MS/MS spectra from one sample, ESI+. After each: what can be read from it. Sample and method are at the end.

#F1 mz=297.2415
55.0547 : 10 "C4H7+", 67.0546 : 38 "C5H7+", 69.0702 : 26 "C5H9+", 71.0494 : 9 "C4H7O+", 79.0545 : 11 "C6H7+", 81.0700 : 71 "C6H9+", 83.0856 : 10 "C6H11+", 93.0699 : 25 "C7H9+", 95.0855 : 71 "C7H11+", 97.1014 : 9 "C7H13+", 107.0856 : 18 "C8H11+", 109.1012 : 46 "C8H13+", 119.0857 : 8 "C9H11+", 121.1011 : 36 "C9H13+", 123.1168 : 26 "C9H15+", 133.1014 : 11 "C10H13+", 135.1168 : 15 "C10H15+", 137.1326 : 10 "C10H17+", 139.1117 : 12 "C9H15O+", 147.1167 : 9 "C11H15+", 149.1326 : 12 "C11H17+", 161.1323 : 10 "C12H17+", 232.9290 : 9, 243.2105 : 12 "C18H27+", 261.2209 : 44 "C18H29O+", 279.2315 : 100 "C18H31O2+", 280.2354 : 8, 297.2415 : 12 "C18H33O3+ precursor"
-> Composition C18H33O3+; not identified further. Elutes at 5.3 min.

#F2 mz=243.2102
57.0705 : 12 "C4H9+", 67.0550 : 3 "C5H7+", 71.0861 : 15 "C5H11+", 81.0703 : 12 "C6H9+", 91.0545 : 4 "C7H7+", 93.0701 : 4 "C7H9+", 95.0858 : 18 "C7H11+", 105.0700 : 6 "C8H9+", 107.0857 : 5 "C8H11+", 109.1018 : 13 "C8H13+", 119.0857 : 12 "C9H11+", 119.1494 : 3, 121.1014 : 5 "C9H13+", 130.1595 : 3, 131.0859 : 7 "C10H11+", 133.1016 : 17 "C10H13+", 135.1171 : 7 "C10H15+", 145.1016 : 6 "C11H13+", 147.1166 : 21 "C11H15+", 149.1326 : 5 "C11H17+", 159.1174 : 13 "C12H15+", 161.1326 : 21 "C12H17+", 173.1329 : 14 "C13H17+", 187.1482 : 11 "C14H19+", 243.2109 : 100 "C18H27+ precursor"
-> Composition C18H27+; not identified further. Elutes at 5.3 min.

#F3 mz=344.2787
60.0813 : 12 "C3H10N+", 85.0285 : 100 "C4H5O2+", 97.0854 : 4, 344.2800 : 38 "C19H38NO4+ precursor"
-> Composition C19H38NO4+; not identified further. Class: Fatty Acyls. Elutes at 5.3 min.

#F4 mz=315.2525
55.0548 : 4 "C4H7+", 67.0546 : 21 "C5H7+", 69.0704 : 16 "C5H9+", 71.0495 : 4, 79.0545 : 10 "C6H7+", 81.0701 : 42 "C6H9+", 83.0856 : 5 "C6H11+", 93.0698 : 18 "C7H9+", 95.0855 : 58 "C7H11+", 97.1011 : 4 "C7H13+", 107.0857 : 16 "C8H11+", 109.1012 : 28 "C8H13+", 119.0855 : 4 "C9H11+", 121.1011 : 26 "C9H13+", 123.1169 : 24 "C9H15+", 133.1010 : 8 "C10H13+", 135.1169 : 15 "C10H15+", 139.1120 : 5 "C9H15O+", 145.1015 : 5 "C11H13+", 147.1170 : 9 "C11H15+", 149.1331 : 5 "C11H17+", 159.1176 : 5 "C12H15+", 161.1329 : 5 "C12H17+", 243.2110 : 14 "C18H27+", 261.2217 : 43 "C18H29O+", 279.2318 : 100 "C18H31O2+", 280.2354 : 5, 297.2421 : 11 "C18H33O3+"
-> Composition C18H35O4+; not identified further. Elutes at 5.3 min.

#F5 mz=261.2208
55.0547 : 2 "C4H7+", 67.0547 : 9 "C5H7+", 69.0703 : 2 "C5H9+", 79.0544 : 12 "C6H7+", 81.0701 : 16 "C6H9+", 90.9766 : 2, 91.0543 : 4 "C7H7+", 93.0699 : 19 "C7H9+", 95.0856 : 19 "C7H11+", 105.0700 : 6 "C8H9+", 107.0855 : 21 "C8H11+", 109.1012 : 12 "C8H13+", 119.0856 : 8 "C9H11+", 121.1013 : 27 "C9H13+", 123.1170 : 3 "C9H15+", 131.0857 : 6 "C10H11+", 133.1013 : 7 "C10H13+", 135.1169 : 19 "C10H15+", 145.1012 : 7 "C11H13+", 147.1167 : 9 "C11H15+", 149.1329 : 10 "C11H17+", 159.1172 : 5 "C12H15+", 161.1325 : 7 "C12H17+", 163.1483 : 2 "C12H19+", 173.1328 : 5 "C13H17+", 187.1484 : 2 "C14H19+", 243.2108 : 17 "C18H27+", 261.2213 : 100 "C18H29O+ precursor"
-> Composition C18H29O+; not identified further. Class: Fatty Acyls. Elutes at 5.3 min.

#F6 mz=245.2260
55.0546 : 2 "C4H7+", 57.0704 : 10 "C4H9+", 67.0546 : 4 "C5H7+", 69.0701 : 2 "C5H9+", 79.0544 : 9 "C6H7+", 81.0700 : 16 "C6H9+", 91.0543 : 10 "C7H7+", 93.0699 : 18 "C7H9+", 95.0855 : 25 "C7H11+", 105.0701 : 14 "C8H9+", 107.0855 : 8 "C8H11+", 109.1011 : 15 "C8H13+", 119.0062 : 2, 119.0854 : 23 "C9H11+", 121.1011 : 17 "C9H13+", 123.1168 : 9 "C9H15+", 133.1011 : 24 "C10H13+", 135.1170 : 10 "C10H15+", 137.1322 : 4 "C10H17+", 147.1167 : 21 "C11H15+", 149.1327 : 12 "C11H17+", 161.1328 : 26 "C12H17+", 163.1483 : 11 "C12H19+", 175.1486 : 18 "C13H19+", 189.1640 : 5 "C14H21+", 245.2265 : 100 "C18H29+ precursor"
-> Composition C18H29+; not identified further. Elutes at 5.4 min.

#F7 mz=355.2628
81.0700 : 8 "C6H9+", 93.0699 : 4, 95.0856 : 7 "C7H11+", 105.0697 : 4, 107.0855 : 7 "C8H11+", 109.1013 : 6 "C8H13+", 119.0857 : 5 "C9H11+", 121.1011 : 6 "C9H13+", 133.1013 : 5 "C10H13+", 135.1169 : 5 "C10H15+", 145.1012 : 62 "C11H13+", 147.1169 : 10 "C11H15+", 149.1325 : 24 "C11H17+", 159.1171 : 7 "C12H15+", 161.1326 : 5 "C12H17+", 163.1480 : 6 "C12H19+", 199.1482 : 11 "C15H19+", 201.1637 : 6 "C15H21+", 213.1637 : 10 "C16H21+", 215.1787 : 6 "C16H23+", 227.1795 : 5 "C17H23+", 245.1537 : 6 "C16H21O2+", 259.1687 : 4 "C17H23O2+", 309.2572 : 100 "C23H33+", 310.2605 : 13, 319.2422 : 3, 337.2523 : 12 "C24H33O+", 355.2632 : 67 "C24H35O2+ precursor"
-> Composition C24H35O2+; not identified further. Class: Steroids and steroid derivatives. Elutes at 5.4 min.

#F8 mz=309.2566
81.0701 : 4 "C6H9+", 93.0701 : 5 "C7H9+", 95.0855 : 6 "C7H11+", 105.0699 : 5 "C8H9+", 107.0853 : 7 "C8H11+", 109.1012 : 4 "C8H13+", 119.0857 : 4 "C9H11+", 121.1015 : 4 "C9H13+", 131.0857 : 2 "C10H11+", 133.1009 : 2 "C10H13+", 135.1166 : 2, 145.1012 : 44 "C11H13+", 146.1045 : 2, 147.1166 : 10 "C11H15+", 149.1325 : 19 "C11H17+", 159.1165 : 5 "C12H15+", 161.1325 : 9 "C12H17+", 163.1483 : 2, 173.1323 : 2 "C13H17+", 175.1484 : 1, 199.1480 : 9 "C15H19+", 201.1632 : 10 "C15H21+", 213.1639 : 9 "C16H21+", 215.1800 : 13 "C16H23+", 227.1786 : 7 "C17H23+", 309.2572 : 100 "C23H33+ precursor"
-> Composition C23H33+; not identified further. May be an in-source fragment. Elutes at 5.4 min.

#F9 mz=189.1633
64.9269 : 4, 81.0701 : 6 "C6H9+", 91.0543 : 7 "C7H7+", 93.0699 : 5 "C7H9+", 95.0856 : 22 "C7H11+", 105.0701 : 18 "C8H9+", 106.0278 : 3, 107.0853 : 10 "C8H11+", 117.9589 : 4, 119.0856 : 26 "C9H11+", 121.1009 : 10 "C9H13+", 133.1014 : 42 "C10H13+", 147.1173 : 39 "C11H15+", 149.0232 : 8, 161.1328 : 8 "C12H17+", 166.9878 : 7, 189.1639 : 100 "C14H21+ precursor"
-> Composition C14H21+; not identified further. Elutes at 5.4 min.

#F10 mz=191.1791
55.0547 : 4 "C4H7+", 57.0704 : 3, 69.0702 : 6 "C5H9+", 83.0857 : 14 "C6H11+", 91.0544 : 5 "C7H7+", 93.0699 : 12 "C7H9+", 95.0857 : 4 "C7H11+", 105.0701 : 5 "C8H9+", 107.0855 : 29 "C8H11+", 109.1012 : 4 "C8H13+", 119.0856 : 10 "C9H11+", 121.1011 : 27 "C9H13+", 133.1012 : 5 "C10H13+", 135.1168 : 100 "C10H15+", 146.0602 : 4, 149.1325 : 10 "C11H17+", 191.1797 : 27 "C14H23+ precursor"
-> Composition C14H23+; not identified further. Elutes at 5.5 min.

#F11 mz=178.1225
53.9254 : 4, 58.0656 : 18 "C3H8N+", 58.9895 : 4, 88.0214 : 17, 91.0545 : 9 "C7H7+", 119.0491 : 48 "C8H7O+", 155.9745 : 11, 178.1223 : 100 "C11H16NO+ precursor"
-> Composition C11H16NO+; not identified further. Elutes at 5.5 min.
Candidates for C11H16NO [M]+, with the chance of each: trimethyl(phenacyl)azanium, C[N+](C)(C)CC(=O)c1ccccc1 (0.23); (3-formylphenyl)methyl-trimethylazanium, C[N+](C)(C)Cc1cccc(C=O)c1 (0.18); (2-formylphenyl)methyl-trimethylazanium, C[N+](C)(C)Cc1ccccc1C=O (0.17); (4-formylphenyl)methyl-trimethylazanium, C[N+](C)(C)Cc1ccc(C=O)cc1 (0.04); something else (0.38)

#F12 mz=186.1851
57.0704 : 3 "C4H9+", 62.0731 : 3, 71.0859 : 17 "C5H11+", 83.0859 : 7 "C6H11+", 84.9599 : 14, 88.0216 : 21, 103.0130 : 3, 116.1069 : 54 "C6H14NO+", 146.0603 : 7, 171.1801 : 3, 186.1853 : 100 "C11H24NO+ precursor"
-> Ion C11H24NO+, likely [M+H]+ of C11H23NO; structure open. Elutes at 5.6 min.
Candidates for C11H23NO [M+H]+, with the chance of each: CCC(C)CNC(=O)C(C)C(C)C (in silico) (0.12); N-[(2S)-2-methylbutyl]hexanamide, CCCCCC(=O)NCC(C)CC (0.08); 3-methyl-N-(2-methylbutyl)pentanamide, CCC(C)CNC(=O)CC(C)CC (0.08); N-pentylhexanamide, CCCCCNC(=O)CCCCC (0.07); something else (0.65)

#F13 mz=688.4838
59.0496 : 100 "C3H7O+", 103.0753 : 19 "C5H11O2+", 117.0910 : 7 "C6H13O2+", 131.0703 : 86 "C6H11O3+", 156.0119 : 5, 175.1332 : 5 "C9H19O3+", 229.7747 : 5, 518.4206 : 5, 538.2151 : 5, 561.6471 : 5, 614.6347 : 6, 645.6301 : 5
-> Ion C33H70NO13+, likely [M+NH4]+ of C33H66O13; structure open. Class: Organooxygen compounds. Elutes at 5.6 min.
Candidates for C33H66O13 [M+NH4]+, with the chance of each: CC(O)COC(C)COC(C)COC(C)COC(C)COC(C)COC(C)COC(C)COC(C)COC(C)COC(C)C(=O)O (in silico) (0.10); CC(O)COC(C)COC(C)COC(C)COC(C)COC(C)COC(C)COC(C)COC(C)COC(C)COCCC(=O)O (0.08); something else (0.82)

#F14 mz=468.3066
60.0812 : 4 "C3H10N+", 86.0965 : 12 "C5H12N+", 104.1070 : 91 "C5H14NO+", 125.0004 : 5 "C2H6O4P+", 184.0734 : 100 "C5H15NO4P+", 355.2620 : 5 "C17H40O5P+", 450.2976 : 5 "C22H45NO6P+", 468.3099 : 5 "C22H47NO7P+ precursor"
-> LPC 14:0, C22H46NO7P, [M+H]+; lysophosphatidylcholine by its class-specific fragments. Elutes at 5.6 min.

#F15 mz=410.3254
81.0699 : 9 "C6H9+", 95.0855 : 13 "C7H11+", 105.0698 : 5 "C8H9+", 107.0856 : 6 "C8H11+", 109.1011 : 9 "C8H13+", 119.0857 : 3 "C9H11+", 121.1010 : 4 "C9H13+", 133.1012 : 3 "C10H13+", 135.1167 : 10 "C10H15+", 147.1165 : 8 "C11H15+", 149.1334 : 4 "C11H17+", 159.1168 : 4 "C12H15+", 161.1328 : 5 "C12H17+", 163.1482 : 3 "C12H19+", 177.1628 : 3, 181.1220 : 4 "C11H17O2+", 189.1641 : 5 "C14H21+", 195.1377 : 8 "C12H19O2+", 201.1642 : 4 "C15H21+", 215.1797 : 14 "C16H23+", 221.1535 : 4 "C14H21O2+", 243.2102 : 4, 247.1696 : 9, 261.1852 : 5, 321.2588 : 4 "C24H33+", 339.2667 : 13, 357.2791 : 100 "C24H37O2+", 358.2823 : 12
-> Neutral formula C24H40O4 ([M+NH4]+); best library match Deoxycholic acid, SMILES CC(CCC(=O)O)C1CCC2C3CCC4CC(O)CCC4(C)C3CC(O)C12C. Could also be ChenoDeoxyCholic acid (CC(CCC(=O)O)C1CCC2C3C(O)CC4CC(O)CCC4(C)C3CCC12C). Compound class: Lipids and lipid-like molecules > Steroids and steroid derivatives. Elutes at 5.7 min.

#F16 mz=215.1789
74.0965 : 1, 79.0542 : 1 "C6H7+", 81.0699 : 4 "C6H9+", 83.0856 : 1 "C6H11+", 91.0542 : 1 "C7H7+", 93.0700 : 4 "C7H9+", 95.0854 : 8 "C7H11+", 105.0697 : 9 "C8H9+", 107.0854 : 9 "C8H11+", 109.1012 : 4 "C8H13+", 117.0695 : 1 "C9H9+", 119.0854 : 9 "C9H11+", 121.1009 : 7 "C9H13+", 131.0854 : 3 "C10H11+", 133.1010 : 13 "C10H13+", 135.1168 : 3 "C10H15+", 145.1011 : 9 "C11H13+", 147.1169 : 5 "C11H15+", 157.0255 : 1, 159.1169 : 14 "C12H15+", 173.1326 : 6 "C13H17+", 186.1405 : 1, 187.1478 : 2 "C14H19+", 215.1794 : 100 "C16H23+ precursor"
-> Composition C16H23+; not identified further. Elutes at 5.7 min.

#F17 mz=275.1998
67.0544 : 4 "C5H7+", 79.0541 : 6 "C6H7+", 81.0700 : 16 "C6H9+", 85.0650 : 7 "C5H9O+", 93.0699 : 7 "C7H9+", 95.0856 : 27 "C7H11+", 105.0699 : 17 "C8H9+", 107.0856 : 20 "C8H11+", 109.1012 : 21 "C8H13+", 119.0856 : 16 "C9H11+", 121.1011 : 9 "C9H13+", 133.1011 : 26 "C10H13+", 135.0805 : 5 "C9H11O+", 135.1167 : 17 "C10H15+", 147.1170 : 33 "C11H15+", 149.0956 : 5 "C10H13O+", 153.0911 : 7 "C9H13O2+", 161.1323 : 27 "C12H17+", 167.1066 : 8 "C10H15O2+", 179.1073 : 5 "C11H15O2+", 193.1214 : 4 "C12H17O2+", 215.1441 : 4, 215.1799 : 16 "C16H23+", 229.1940 : 4 "C17H25+", 239.1796 : 15 "C18H23+", 257.1891 : 17 "C18H25O+", 266.7869 : 4, 275.1996 : 100 "C18H27O2+ precursor"
-> Composition C18H27O2+; not identified further. Class: Fatty Acyls. Elutes at 5.8 min.

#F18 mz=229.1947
67.0545 : 1 "C5H7+", 76.9081 : 1, 79.0546 : 1 "C6H7+", 81.0700 : 7 "C6H9+", 93.0698 : 5 "C7H9+", 95.0855 : 9 "C7H11+", 105.0698 : 4 "C8H9+", 107.0856 : 6 "C8H11+", 109.1014 : 2 "C8H13+", 119.0855 : 10 "C9H11+", 121.1013 : 8 "C9H13+", 131.0855 : 2 "C10H11+", 133.1009 : 10 "C10H13+", 135.1169 : 8 "C10H15+", 145.1010 : 5 "C11H13+", 147.1169 : 12 "C11H15+", 149.1323 : 2 "C11H17+", 159.1167 : 8 "C12H15+", 161.1321 : 1 "C12H17+", 173.1325 : 14 "C13H17+", 187.1482 : 5 "C14H19+", 201.1630 : 4 "C15H21+", 211.1482 : 2, 229.1951 : 100 "C17H25+ precursor"
-> Composition C17H25+; not identified further. Elutes at 5.8 min.

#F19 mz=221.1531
79.0541 : 6 "C6H7+", 81.0700 : 11 "C6H9+", 88.9061 : 5, 90.9765 : 12, 93.0698 : 10 "C7H9+", 95.0854 : 10 "C7H11+", 103.1103 : 5, 103.1172 : 5, 105.0699 : 29 "C8H9+", 107.0855 : 30 "C8H11+", 119.0855 : 23 "C9H11+", 121.1008 : 7 "C9H13+", 159.1165 : 12 "C12H15+", 161.1324 : 100 "C12H17+", 162.1361 : 6, 165.0915 : 6 "C10H13O2+", 175.1483 : 19 "C13H19+", 178.8655 : 5, 185.1326 : 10 "C14H17+", 203.1434 : 51 "C14H19O+", 221.1535 : 82 "C14H21O2+ precursor"
-> Ion C14H21O2+, likely [M+H]+ of C14H20O2; structure open. Elutes at 5.8 min.

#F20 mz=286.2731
56.0498 : 7 "C3H6N+", 57.0704 : 5 "C4H9+", 60.0448 : 13 "C2H6NO+", 67.0545 : 4 "C5H7+", 69.0701 : 3 "C5H9+", 71.0858 : 6 "C5H11+", 81.0700 : 7 "C6H9+", 83.0857 : 3 "C6H11+", 85.1013 : 2 "C6H13+", 86.0602 : 3 "C4H8NO+", 87.9301 : 1, 95.0854 : 9 "C7H11+", 109.1010 : 2 "C8H13+", 120.0281 : 2, 123.1164 : 2 "C9H15+", 218.2365 : 2, 226.2533 : 2 "C15H32N+", 238.2530 : 2 "C16H32N+", 240.2689 : 14 "C16H34N+", 248.1119 : 2, 250.2516 : 3, 251.2362 : 2 "C17H31O+", 256.2635 : 39 "C16H34NO+", 257.2661 : 3, 268.2630 : 32 "C17H34NO+", 269.2669 : 2, 277.8494 : 2, 286.2736 : 100 "C17H36NO2+ precursor"
-> Composition C17H36NO2+; not identified further. Class: Organooxygen compounds. Elutes at 5.8 min.

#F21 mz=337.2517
81.0700 : 4 "C6H9+", 93.0699 : 9 "C7H9+", 95.0857 : 7 "C7H11+", 107.0856 : 7 "C8H11+", 119.0855 : 3 "C9H11+", 121.1008 : 12 "C9H13+", 125.0959 : 3 "C8H13O+", 143.0854 : 6 "C11H11+", 145.1017 : 3 "C11H13+", 147.1170 : 4 "C11H15+", 157.1013 : 9 "C12H13+", 159.1169 : 11 "C12H15+", 169.1019 : 4 "C13H13+", 171.1169 : 3 "C13H15+", 185.1332 : 4 "C14H17+", 209.1327 : 8 "C16H17+", 211.1480 : 12 "C16H19+", 213.1638 : 19 "C16H21+", 223.1487 : 9 "C17H19+", 225.1643 : 10 "C17H21+", 227.1433 : 7 "C16H19O+", 227.1795 : 4 "C17H23+", 229.1591 : 4 "C16H21O+", 241.1580 : 7 "C17H21O+", 267.2110 : 8 "C20H27+", 279.2104 : 7 "C21H27+", 319.2417 : 19 "C24H31+", 337.2530 : 100 "C24H33O+ precursor"
-> Composition C24H33O+; not identified further. Elutes at 5.8 min.

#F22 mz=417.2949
60.0449 : 9 "C2H6NO+", 81.0700 : 3, 106.0498 : 34 "C3H8NO3+", 116.0344 : 14 "C4H6NO3+", 135.1167 : 3, 145.0607 : 100 "C5H9N2O3+", 163.0712 : 6 "C5H11N2O4+", 187.0712 : 3, 219.2102 : 3, 266.2476 : 13 "C17H32NO+", 284.2575 : 14 "C17H34NO2+", 312.2521 : 18 "C18H34NO3+", 381.2753 : 9 "C21H37N2O4+", 399.2850 : 22 "C21H39N2O5+"
-> Ion C21H41N2O6+, likely [M+H]+ of C21H40N2O6; structure open. Class: Carboxylic acids and derivatives. Elutes at 6.0 min.
Candidates for C21H40N2O6 [M+H]+, with the chance of each: CCCCCCCCCCCCCC(O)CC(=O)NCC(=O)NC(CO)C(=O)O (in silico) (0.15); CC(C)CCCCCCCCCCC(O)CC(=O)NCC(=O)NC(CO)C(=O)O (in silico) (0.06); something else (0.79)

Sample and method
Source: Rattus norvegicus
Instrument: Q Exactive
Preparation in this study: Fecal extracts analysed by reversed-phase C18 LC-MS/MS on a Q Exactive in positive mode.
Treatment: prebiotic diet
Material: feces
Dataset: ONR Primary - Rat - fecal
MassIVE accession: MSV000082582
